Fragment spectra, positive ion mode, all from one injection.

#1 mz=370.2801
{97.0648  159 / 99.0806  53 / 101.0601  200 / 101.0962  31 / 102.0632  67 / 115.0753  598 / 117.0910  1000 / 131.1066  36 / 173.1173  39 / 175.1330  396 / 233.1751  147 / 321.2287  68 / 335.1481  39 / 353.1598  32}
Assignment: C17H40NO7+; most likely C17H36O7 as [M+NH4]+. No structure assigned. It comes off at 430 s.
Peak assignments: 97.0648 = C6H9O+; 99.0806 = C6H11O+; 101.0601 = C5H9O2+; 115.0753 = C6H11O2+; 117.0910 = C6H13O2+; 175.1330 = C9H19O3+

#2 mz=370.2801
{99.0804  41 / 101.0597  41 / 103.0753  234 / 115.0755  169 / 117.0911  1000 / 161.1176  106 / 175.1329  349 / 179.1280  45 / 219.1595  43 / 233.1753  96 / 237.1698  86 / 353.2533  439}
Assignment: C17H40NO7+; most likely C17H36O7 as [M+NH4]+. No structure assigned. Class: Organooxygen compounds. It comes off at 346 s.
Peak assignments: 99.0804 = C6H11O+; 101.0597 = C5H9O2+; 103.0753 = C5H11O2+; 115.0755 = C6H11O2+; 117.0911 = C6H13O2+; 161.1176 = C8H17O3+; 175.1329 = C9H19O3+; 179.1280 = C8H19O4+; 237.1698 = C11H25O5+; 353.2533 = C17H37O7+ (NH3 lost)

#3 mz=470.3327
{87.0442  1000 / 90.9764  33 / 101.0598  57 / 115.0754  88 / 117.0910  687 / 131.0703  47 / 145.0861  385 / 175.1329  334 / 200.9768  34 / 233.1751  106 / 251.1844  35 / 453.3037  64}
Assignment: C22H48NO9+; most likely C22H44O9 as [M+NH4]+. No structure assigned. It comes off at 519 s.
Peak assignments: 87.0442 = C4H7O2+; 101.0598 = C5H9O2+; 115.0754 = C6H11O2+; 117.0910 = C6H13O2+; 131.0703 = C6H11O3+; 145.0861 = C7H13O3+; 175.1329 = C9H19O3+; 233.1751 = C12H25O4+

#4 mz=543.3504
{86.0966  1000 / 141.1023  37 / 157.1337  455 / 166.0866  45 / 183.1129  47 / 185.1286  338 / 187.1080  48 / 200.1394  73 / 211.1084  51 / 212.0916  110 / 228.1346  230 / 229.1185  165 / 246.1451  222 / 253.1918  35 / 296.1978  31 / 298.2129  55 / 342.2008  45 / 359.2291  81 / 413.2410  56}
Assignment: C25H47N6O7+; most likely C25H46N6O7 as [M+H]+. No structure assigned. It comes off at 312 s.
Peak assignments: 86.0966 = C5H12N+; 157.1337 = C8H17N2O+; 166.0866 = C9H12NO2+; 183.1129 = C9H15N2O2+; 185.1286 = C9H17N2O2+; 187.1080 = C8H15N2O3+; 200.1394 = C9H18N3O2+; 211.1084 = C10H15N2O3+; 212.0916 = C10H14NO4+; 228.1346 = C10H18N3O3+; 229.1185 = C10H17N2O4+; 246.1451 = C10H20N3O4+; 298.2129 = C15H28N3O3+; 359.2291 = C16H31N4O5+

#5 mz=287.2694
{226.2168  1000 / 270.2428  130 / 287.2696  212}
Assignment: C16H35N2O2+; most likely C16H34N2O2 as [M+H]+. No structure assigned. It comes off at 486 s.
Possible structures for C16H34N2O2 [M+H]+ (probability): 46% N-[2-(2-hydroxyethylamino)ethyl]dodecanamide, CCCCCCCCCCCC(=O)NCCNCCO; 54% none of these
Peak assignments: 226.2168 = C14H28NO+ (C2H7NO lost); 270.2428 = C16H32NO2+ (NH3 lost); 287.2696 = precursor

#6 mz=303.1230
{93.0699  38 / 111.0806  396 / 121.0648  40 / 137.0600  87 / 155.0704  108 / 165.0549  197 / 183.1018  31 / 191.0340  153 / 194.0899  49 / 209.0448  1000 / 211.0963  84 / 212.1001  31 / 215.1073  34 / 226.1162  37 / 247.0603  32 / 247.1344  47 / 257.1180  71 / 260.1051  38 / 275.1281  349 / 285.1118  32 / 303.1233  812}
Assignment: The ion is C17H19O5+. It comes off at 514 s.
Peak assignments: 111.0806 = C7H11O+; 137.0600 = C8H9O2+; 155.0704 = C8H11O3+; 165.0549 = C9H9O3+; 191.0340 = C10H7O4+; 209.0448 = C10H9O5+ (C7H10 lost); 211.0963 = C11H15O4+ (C6H4O lost); 257.1180 = C16H17O3+ (CH2O2 lost); 275.1281 = C16H19O4+ (CO lost); 303.1233 = precursor

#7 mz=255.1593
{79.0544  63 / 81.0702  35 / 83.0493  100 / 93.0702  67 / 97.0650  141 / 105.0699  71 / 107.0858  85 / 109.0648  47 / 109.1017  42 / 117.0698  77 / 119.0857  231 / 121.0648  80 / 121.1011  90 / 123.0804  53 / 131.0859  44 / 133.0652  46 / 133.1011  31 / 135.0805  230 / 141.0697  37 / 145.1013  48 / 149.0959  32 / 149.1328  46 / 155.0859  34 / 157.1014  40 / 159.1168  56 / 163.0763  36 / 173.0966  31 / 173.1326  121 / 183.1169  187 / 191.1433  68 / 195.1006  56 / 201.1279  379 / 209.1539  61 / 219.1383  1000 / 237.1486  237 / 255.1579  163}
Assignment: Level 3: related to the [M+H]+ ion of Isolactarorufin, CC1(C)CC2C(C1)C(C)(O)C13CC1(COC3=O)C2O, with -C (-12.0000 Da). So [M+H]+ of C14H22O4. The link is tentative. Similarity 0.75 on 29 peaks. It comes off at 469 s.
Peak assignments: 79.0544 = C6H7+; 81.0702 = C6H9+; 93.0702 = C7H9+; 105.0699 = C8H9+; 107.0858 = C8H11+; 109.0648 = C7H9O+; 117.0698 = C9H9+; 119.0857 = C9H11+; 121.0648 = C8H9O+; 121.1011 = C9H13+; 123.0804 = C8H11O+; 131.0859 = C10H11+; 133.0652 = C9H9O+; 133.1011 = C10H13+; 135.0805 = C9H11O+; 141.0697 = C11H9+; 145.1013 = C11H13+; 149.0959 = C10H13O+; 149.1328 = C11H17+; 155.0859 = C12H11+; 157.1014 = C12H13+ (C2H10O4 lost); 159.1168 = C12H15+ (C2H8O4 lost); 173.1326 = C13H17+ (CH6O4 lost); 183.1169 = C14H15+ (H8O4 lost); 191.1433 = C13H19O+ (CH2O2 + H2O lost); 201.1279 = C14H17O+ (3 H2O lost); 209.1539 = C13H21O2+ (CH2O2 lost); 219.1383 = C14H19O2+ (2 H2O lost); 237.1486 = C14H21O3+ (H2O lost); 255.1579 = precursor

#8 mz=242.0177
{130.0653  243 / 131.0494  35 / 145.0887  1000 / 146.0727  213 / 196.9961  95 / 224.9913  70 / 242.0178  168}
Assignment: C10H13BrNO+; most likely C10H12BrNO as [M+H]+. No structure assigned. It comes off at 316 s.
Peak assignments: 130.0653 = C9H8N+; 145.0887 = C10H11N+•; 146.0727 = C10H10O+•; 196.9961 = C9H10Br+ (CH3NO lost); 224.9913 = C10H10BrO+ (NH3 lost); 242.0178 = precursor

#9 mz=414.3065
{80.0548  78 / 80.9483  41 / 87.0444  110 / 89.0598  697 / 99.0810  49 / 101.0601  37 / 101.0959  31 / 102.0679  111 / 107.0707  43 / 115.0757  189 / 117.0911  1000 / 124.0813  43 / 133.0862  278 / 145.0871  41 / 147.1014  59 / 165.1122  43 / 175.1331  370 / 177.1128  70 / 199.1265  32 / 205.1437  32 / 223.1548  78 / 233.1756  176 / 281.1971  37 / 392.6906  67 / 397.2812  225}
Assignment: C19H44NO8+; most likely C19H40O8 as [M+NH4]+. No structure assigned. It comes off at 356 s.
Possible structures for C19H40O8 [M+NH4]+ (probability): 12% CC(CO)OCC(C)OCC(C)OCC(C)OCC(C)OCCOCCO (in silico); 5% COCC(O)COC(C)COC(C)COC(C)COC(C)COC(C)CO; 3% OCCCOCCCOCCCOCCCOCCCOCCOCCO (in silico); 80% none of these
Peak assignments: 87.0444 = C4H7O2+; 89.0598 = C4H9O2+; 99.0810 = C6H11O+; 107.0707 = C4H11O3+; 115.0757 = C6H11O2+; 117.0911 = C6H13O2+; 133.0862 = C6H13O3+; 145.0871 = C7H13O3+; 147.1014 = C7H15O3+; 165.1122 = C7H17O4+; 175.1331 = C9H19O3+; 177.1128 = C8H17O4+; 223.1548 = C10H23O5+; 397.2812 = C19H41O8+ (NH3 lost)

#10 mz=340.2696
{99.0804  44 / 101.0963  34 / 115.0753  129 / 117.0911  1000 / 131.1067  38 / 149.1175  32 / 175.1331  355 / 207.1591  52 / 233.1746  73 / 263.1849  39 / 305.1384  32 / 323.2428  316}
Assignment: C16H38NO6+; most likely C16H34O6 as [M+NH4]+. No structure assigned. Class: Organooxygen compounds. It comes off at 400 s.
Possible structures for C16H34O6 [M+NH4]+ (probability): 17% COCC(C)OCC(C)OCC(C)OCC(C)OCC(C)O; 14% COCCCOCCCOCCCOCCCOCCCO (in silico); 12% COC(C)COC(C)COC(C)COC(C)COC(C)CO; 57% none of these
Peak assignments: 99.0804 = C6H11O+; 115.0753 = C6H11O2+; 117.0911 = C6H13O2+; 175.1331 = C9H19O3+; 207.1591 = C10H23O4+; 323.2428 = C16H35O6+ (NH3 lost)

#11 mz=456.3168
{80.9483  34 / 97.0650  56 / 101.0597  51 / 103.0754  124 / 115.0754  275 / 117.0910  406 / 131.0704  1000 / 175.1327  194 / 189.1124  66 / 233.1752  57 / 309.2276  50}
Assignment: C21H46NO9+; most likely C21H42O9 as [M+NH4]+. No structure assigned. Class: Organooxygen compounds. It comes off at 436 s.
Possible structures for C21H42O9 [M+NH4]+ (probability): 19% CC(O)COC(C)COC(C)COC(C)COC(C)COC(C)COC(C)C(=O)O (in silico); 8% CC(O)COC(C)COC(C)COC(C)COC(C)COC(C)COCCC(=O)O; 73% none of these
Peak assignments: 97.0650 = C6H9O+; 101.0597 = C5H9O2+; 103.0754 = C5H11O2+; 115.0754 = C6H11O2+; 117.0910 = C6H13O2+; 131.0704 = C6H11O3+; 175.1327 = C9H19O3+; 189.1124 = C9H17O4+; 233.1752 = C12H25O4+; 309.2276 = C15H33O6+

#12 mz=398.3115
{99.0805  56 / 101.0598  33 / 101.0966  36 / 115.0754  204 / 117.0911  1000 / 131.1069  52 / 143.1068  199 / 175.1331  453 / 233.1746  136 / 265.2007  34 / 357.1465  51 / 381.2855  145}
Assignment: C19H44NO7+; most likely C19H40O7 as [M+NH4]+. No structure assigned. Class: Organooxygen compounds. It comes off at 455 s.
Possible structures for C19H40O7 [M+NH4]+ (probability): 24% COCC(C)OCC(C)OCC(C)OCC(C)OCC(C)OCC(C)O; 19% COC(C)COC(C)COC(C)COC(C)COC(C)COC(C)CO; 3% COCCCOCCCOCCCOCCCOCCCOCCCO; 54% none of these
Peak assignments: 99.0805 = C6H11O+; 115.0754 = C6H11O2+; 117.0911 = C6H13O2+; 131.1069 = C7H15O2+; 143.1068 = C8H15O2+; 175.1331 = C9H19O3+; 381.2855 = C19H41O7+ (NH3 lost)

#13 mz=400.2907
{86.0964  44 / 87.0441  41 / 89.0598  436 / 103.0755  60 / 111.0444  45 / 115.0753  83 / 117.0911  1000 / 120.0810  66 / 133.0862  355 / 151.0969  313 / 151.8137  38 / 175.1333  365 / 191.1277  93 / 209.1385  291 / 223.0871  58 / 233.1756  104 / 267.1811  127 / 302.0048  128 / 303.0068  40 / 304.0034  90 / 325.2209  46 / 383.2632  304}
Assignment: C18H42NO8+; most likely C18H38O8 as [M+NH4]+. No structure assigned. It comes off at 322 s.
Possible structures for C18H38O8 [M+NH4]+ (probability): 6% CC(CO)OCC(C)OCC(C)OCC(C)OCCOCCOCCO (in silico); 4% OCCCOCCCOCCCOCCCOCCOCCOCCO (in silico); 90% none of these
Peak assignments: 87.0441 = C4H7O2+; 89.0598 = C4H9O2+; 103.0755 = C5H11O2+; 111.0444 = C6H7O2+; 115.0753 = C6H11O2+; 117.0911 = C6H13O2+; 133.0862 = C6H13O3+; 151.0969 = C6H15O4+; 175.1333 = C9H19O3+; 191.1277 = C9H19O4+; 209.1385 = C9H21O5+; 267.1811 = C12H27O6+

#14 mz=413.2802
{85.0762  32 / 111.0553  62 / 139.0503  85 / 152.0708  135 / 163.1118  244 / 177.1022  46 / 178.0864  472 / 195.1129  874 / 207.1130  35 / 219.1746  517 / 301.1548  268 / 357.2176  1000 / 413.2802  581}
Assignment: C25H37N2O3+; most likely C25H36N2O3 as [M+H]+. No structure assigned. It comes off at 468 s.
Peak assignments: 111.0553 = C5H7N2O+; 139.0503 = C6H7N2O2+; 152.0708 = C8H10NO2+; 163.1118 = C11H15O+; 177.1022 = C10H13N2O+; 178.0864 = C10H12NO2+; 195.1129 = C10H15N2O2+; 219.1746 = C15H23O+; 301.1548 = C17H21N2O3+; 357.2176 = C21H29N2O3+ (C4H8 lost); 413.2802 = precursor

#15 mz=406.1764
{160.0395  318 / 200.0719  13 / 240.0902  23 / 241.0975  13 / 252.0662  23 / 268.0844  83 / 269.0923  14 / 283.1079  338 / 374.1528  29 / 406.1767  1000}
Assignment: C23H24N3O4+; most likely C23H23N3O4 as [M+H]+. No structure assigned. It comes off at 503 s.
Peak assignments: 160.0395 = C9H6NO2+; 252.0662 = C15H10NO3+; 268.0844 = C15H12N2O3+•; 269.0923 = C15H13N2O3+; 283.1079 = C16H15N2O3+; 406.1767 = precursor

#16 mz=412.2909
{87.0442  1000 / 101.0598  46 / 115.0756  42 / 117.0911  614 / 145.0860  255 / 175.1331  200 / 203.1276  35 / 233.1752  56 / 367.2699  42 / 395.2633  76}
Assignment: C19H42NO8+; most likely C19H38O8 as [M+NH4]+. No structure assigned. It comes off at 470 s.
Possible structures for C19H38O8 [M+NH4]+ (probability): 14% CC(O)COC(C)COC(C)COC(C)COC(C)COC(C)COC=O (in silico); 6% CC(COC(C)COC(C)COC(C)COC(C)COC(C)CO)OC=O (in silico); 80% none of these
Peak assignments: 87.0442 = C4H7O2+; 101.0598 = C5H9O2+; 115.0756 = C6H11O2+; 117.0911 = C6H13O2+; 145.0860 = C7H13O3+; 175.1331 = C9H19O3+; 233.1752 = C12H25O4+; 367.2699 = C18H39O7+ (CH3NO lost); 395.2633 = C19H39O8+ (NH3 lost)

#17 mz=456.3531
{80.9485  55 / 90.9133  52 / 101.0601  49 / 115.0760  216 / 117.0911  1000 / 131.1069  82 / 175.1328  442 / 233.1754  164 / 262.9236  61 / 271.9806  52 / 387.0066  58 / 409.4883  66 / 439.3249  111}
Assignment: C22H50NO8+; most likely C22H46O8 as [M+NH4]+. No structure assigned. Class: Organooxygen compounds. It comes off at 508 s.
Possible structures for C22H46O8 [M+NH4]+ (probability): 9% COC(C)COC(C)COC(C)COC(C)COC(C)COC(C)COC(C)CO; 7% COCC(C)OCC(C)OCC(C)OCC(C)OCC(C)OCC(C)OCC(C)O; 84% none of these
Peak assignments: 101.0601 = C5H9O2+; 115.0760 = C6H11O2+; 117.0911 = C6H13O2+; 131.1069 = C7H15O2+; 175.1328 = C9H19O3+; 233.1754 = C12H25O4+

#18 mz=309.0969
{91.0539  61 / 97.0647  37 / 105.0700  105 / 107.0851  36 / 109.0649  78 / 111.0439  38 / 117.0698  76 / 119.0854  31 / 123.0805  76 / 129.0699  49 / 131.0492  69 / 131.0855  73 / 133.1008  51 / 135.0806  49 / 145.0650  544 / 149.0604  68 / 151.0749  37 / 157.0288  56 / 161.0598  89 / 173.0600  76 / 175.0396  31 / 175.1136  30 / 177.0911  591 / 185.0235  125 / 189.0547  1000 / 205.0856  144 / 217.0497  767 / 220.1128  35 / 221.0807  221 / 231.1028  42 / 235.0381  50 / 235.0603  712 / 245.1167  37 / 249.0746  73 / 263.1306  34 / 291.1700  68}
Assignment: C15H17O7+; most likely C15H16O7 as [M+H]+. No structure assigned. It comes off at 475 s.
Peak assignments: 91.0539 = C7H7+; 105.0700 = C8H9+; 109.0649 = C7H9O+; 117.0698 = C9H9+; 123.0805 = C8H11O+; 129.0699 = C10H9+; 131.0492 = C9H7O+; 131.0855 = C10H11+; 133.1008 = C10H13+; 135.0806 = C9H11O+; 145.0650 = C10H9O+; 149.0604 = C9H9O2+; 161.0598 = C10H9O2+; 173.0600 = C11H9O2+; 177.0911 = C11H13O2+; 189.0547 = C11H9O3+; 205.0856 = C12H13O3+; 217.0497 = C12H9O4+ (C3H8O3 lost); 221.0807 = C12H13O4+ (C3H4O3 lost); 231.1028 = C14H15O3+ (CH2O4 lost); 235.0603 = C12H11O5+ (C3H6O2 lost)

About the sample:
Source given for the study: environmental samples
Acquired on: Q Exactive
Study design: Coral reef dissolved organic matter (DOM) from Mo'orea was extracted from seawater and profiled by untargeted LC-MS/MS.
Method: Q Exactive LC-MS/MS, PPL extract
Material: seawater DOM (PPL extract)
Setting: coral reef, Mo'orea
Project: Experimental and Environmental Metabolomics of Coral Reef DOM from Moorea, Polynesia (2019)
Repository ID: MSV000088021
